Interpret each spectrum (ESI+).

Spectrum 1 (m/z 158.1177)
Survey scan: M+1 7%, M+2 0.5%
58.065:1[C3H8N+] 72.045:1[C3H6NO+] 84.081:1[C5H10N+] 95.048:1[C6H7O+] 98.096:4[C6H12N+] 102.055:2[C4H8NO2+] 112.112:5[C7H14N+] 140.107:2[C8H14NO+] 158.118:100[C8H16NO2+ precursor]
Likely formula C8H15NO2 ([M+H]+, ion C8H16NO2+). Eluted at 0.9 min. CE 15.

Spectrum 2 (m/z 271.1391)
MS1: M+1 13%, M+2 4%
70.065:31[C4H8N+] 114.066:14[C4H8N3O+] 116.070:12[C5H10NO2+] 138.102:18[C7H12N3+] 158.081:7[C7H12NO3+] 166.097:100[C8H12N3O+] 167.101:9 168.113:8[C8H14N3O+] 184.108:15[C8H14N3O2+] 211.119:3 212.102:7[C9H14N3O3+] 229.129:26[C9H17N4O3+] 253.129:4[C11H17N4O3+] 271.139:18[C11H19N4O4+ precursor]
Likely formula C11H18N4O4 ([M+H]+, ion C11H19N4O4+). Class: Carboxylic acids and derivatives. Eluted at 1.0 min. CE 15.
Structure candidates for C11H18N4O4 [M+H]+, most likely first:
- 0.20 CC(=O)NC(CCCN=C1NC(=O)C(C)N1)C(=O)O (in silico)
- 0.80 something else

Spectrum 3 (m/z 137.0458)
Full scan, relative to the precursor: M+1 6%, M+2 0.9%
67.028:5[C3H3N2+] 82.041:7[C3H4N3+] 84.073:2 92.024:5[C4H2N3+] 94.039:5 94.043:7 94.970:2 96.045:4 110.034:29[C4H4N3O+] 110.039:4 111.038:8 119.035:53[C5H3N4+] 120.029:3 137.046:100[C5H5N4O+ precursor]
Likely formula C5H4N4O ([M+H]+, ion C5H5N4O+). Eluted at 1.1 min. CE 15.
Structure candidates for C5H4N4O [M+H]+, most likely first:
- 0.07 Hypoxanthine, Oc1ncnc2nc[nH]c12
- 0.06 Allopurinol, Oc1ncnc2n[nH]cc12
- 0.03 3,4-dihydroimidazo[4,5-b]pyrazin-5-one, O=c1cnc2nc[nH]c2[nH]1
- 0.84 something else

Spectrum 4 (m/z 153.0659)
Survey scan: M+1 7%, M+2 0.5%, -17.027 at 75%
78.034:2 80.049:10[C5H6N+] 92.049:19[C6H6N+] 94.029:1 95.013:2 108.044:35[C6H6NO+] 109.048:3 110.060:24[C6H8NO+] 122.024:6[C6H4NO2+] 126.055:2 135.056:3[C7H7N2O+] 136.039:55[C7H6NO2+] 137.042:5 153.066:100[C7H9N2O2+ precursor]
Best structure, with high confidence: N1-Methyl-2-pyridone-5-carboxamide, Cn1cc(C(N)=O)ccc1=O (C7H8N2O2, [M+H]+). Class: Pyridines and derivatives. Eluted at 1.2 min. CE 15.
Structure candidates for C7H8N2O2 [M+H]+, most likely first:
- 0.96 N1-Methyl-2-pyridone-5-carboxamide, Cn1cc(C(N)=O)ccc1=O
- 0.04 something else

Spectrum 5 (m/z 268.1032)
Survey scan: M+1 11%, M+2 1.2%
84.081:4 119.035:15[C5H3N4+] 136.062:100[C5H6N5+ protonated adenine] 137.065:9
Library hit: Adenosine; C10H13N5O4; [M+H]+; c12ncn(C3OC(CO)C(O)C3O)c1ncnc2N. Belongs to Nucleosides, nucleotides, and analogues > Purine nucleosides. Eluted at 1.2 min. CE 15.

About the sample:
Instrument: Waters SYNAPT G2-S
